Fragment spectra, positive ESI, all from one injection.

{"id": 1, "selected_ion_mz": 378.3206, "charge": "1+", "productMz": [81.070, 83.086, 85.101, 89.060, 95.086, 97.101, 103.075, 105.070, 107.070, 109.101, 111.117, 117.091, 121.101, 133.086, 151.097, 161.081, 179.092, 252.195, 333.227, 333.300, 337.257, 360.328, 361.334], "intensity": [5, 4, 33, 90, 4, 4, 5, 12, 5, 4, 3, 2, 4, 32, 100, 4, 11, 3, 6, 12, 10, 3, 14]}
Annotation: Ion C20H44NO5+, likely [M+NH4]+ of C20H40O5; structure open. It comes off at 347 s.
Ranked candidates for C20H40O5 [M+NH4]+: CCCCCCCCCCCCCOCCOCCOCCOC=O (in silico): 18% | other: 82%

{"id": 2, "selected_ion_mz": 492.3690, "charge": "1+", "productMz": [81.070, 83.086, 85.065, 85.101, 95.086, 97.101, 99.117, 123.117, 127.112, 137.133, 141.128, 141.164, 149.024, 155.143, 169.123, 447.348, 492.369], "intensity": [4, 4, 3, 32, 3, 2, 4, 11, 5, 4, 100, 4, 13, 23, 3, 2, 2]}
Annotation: Formula only (level 4): ion C29H50NO5+; adduct uncertain. It comes off at 347 s.

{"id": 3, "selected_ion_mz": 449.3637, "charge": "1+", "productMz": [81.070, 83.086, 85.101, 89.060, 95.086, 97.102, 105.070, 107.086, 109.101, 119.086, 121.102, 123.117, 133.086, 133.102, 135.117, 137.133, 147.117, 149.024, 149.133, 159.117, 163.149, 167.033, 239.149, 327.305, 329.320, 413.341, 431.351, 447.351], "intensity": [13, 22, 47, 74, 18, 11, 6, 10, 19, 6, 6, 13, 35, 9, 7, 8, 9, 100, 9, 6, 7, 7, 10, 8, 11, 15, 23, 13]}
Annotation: Ion C28H49O4+, likely [M+H]+ of C28H48O4; structure open. It comes off at 350 s.

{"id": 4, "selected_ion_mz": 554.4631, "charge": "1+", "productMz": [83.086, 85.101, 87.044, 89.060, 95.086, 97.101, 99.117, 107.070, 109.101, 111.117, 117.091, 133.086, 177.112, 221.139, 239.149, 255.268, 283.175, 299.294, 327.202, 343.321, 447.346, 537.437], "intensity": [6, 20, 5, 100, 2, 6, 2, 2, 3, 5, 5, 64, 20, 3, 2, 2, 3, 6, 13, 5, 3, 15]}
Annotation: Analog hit: Polidocanol | CCCCCCCCCCCCOCCOCCOCCOCCOCCOCCOCCOCCOCCO | [M+NH4]+ | delta -46.0055 | -CH2O2. Formula C29H60O8, [M+NH4]+. The formula is firmer than the structure. It comes off at 351 s.

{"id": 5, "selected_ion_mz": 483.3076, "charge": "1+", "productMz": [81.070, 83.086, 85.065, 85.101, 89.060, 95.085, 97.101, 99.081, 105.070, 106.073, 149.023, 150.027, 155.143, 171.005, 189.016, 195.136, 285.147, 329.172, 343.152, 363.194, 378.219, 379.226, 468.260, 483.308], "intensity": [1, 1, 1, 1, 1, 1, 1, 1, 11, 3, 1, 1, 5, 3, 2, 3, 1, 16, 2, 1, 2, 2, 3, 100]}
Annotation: Ion formula C28H44NaO5+; adduct and structure open. Another ion of the same compound would help confirm this. It comes off at 351 s.

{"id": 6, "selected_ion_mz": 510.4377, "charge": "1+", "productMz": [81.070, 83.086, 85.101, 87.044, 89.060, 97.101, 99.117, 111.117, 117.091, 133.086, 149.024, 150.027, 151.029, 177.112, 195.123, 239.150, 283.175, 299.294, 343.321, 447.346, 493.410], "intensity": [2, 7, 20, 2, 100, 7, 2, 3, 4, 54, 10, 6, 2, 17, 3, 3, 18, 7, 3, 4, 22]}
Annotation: Ion C27H60NO7+, likely [M+NH4]+ of C27H56O7; structure open. Class: Organooxygen compounds. It comes off at 351 s.
Ranked candidates for C27H56O7 [M+NH4]+: CCCCCCCCCCCCCCCOCCOCCOCCOCCOCCOCCO: 50% | other: 50%

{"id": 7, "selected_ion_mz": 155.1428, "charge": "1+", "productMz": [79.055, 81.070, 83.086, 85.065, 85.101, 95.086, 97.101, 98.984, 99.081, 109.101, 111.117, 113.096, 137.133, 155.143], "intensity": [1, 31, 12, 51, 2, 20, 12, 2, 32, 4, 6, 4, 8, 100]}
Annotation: Ion formula C10H19O+; adduct and structure open. It comes off at 354 s.

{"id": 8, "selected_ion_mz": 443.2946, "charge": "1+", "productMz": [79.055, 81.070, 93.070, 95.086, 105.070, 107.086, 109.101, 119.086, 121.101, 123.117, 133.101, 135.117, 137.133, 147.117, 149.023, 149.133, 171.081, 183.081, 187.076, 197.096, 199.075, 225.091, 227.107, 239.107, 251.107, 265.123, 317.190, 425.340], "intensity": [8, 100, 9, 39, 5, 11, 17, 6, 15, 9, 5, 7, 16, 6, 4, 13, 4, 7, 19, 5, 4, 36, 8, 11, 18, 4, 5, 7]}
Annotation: Ion formula C31H39O2+; adduct and structure open. It comes off at 355 s.

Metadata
Source: Amycolatopsis
MS platform: Q-Exactive
Study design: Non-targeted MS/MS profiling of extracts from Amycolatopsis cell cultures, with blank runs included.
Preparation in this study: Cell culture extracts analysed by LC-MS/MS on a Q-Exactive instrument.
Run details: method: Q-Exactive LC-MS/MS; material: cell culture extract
Dataset: Amycolatopsis Extracts
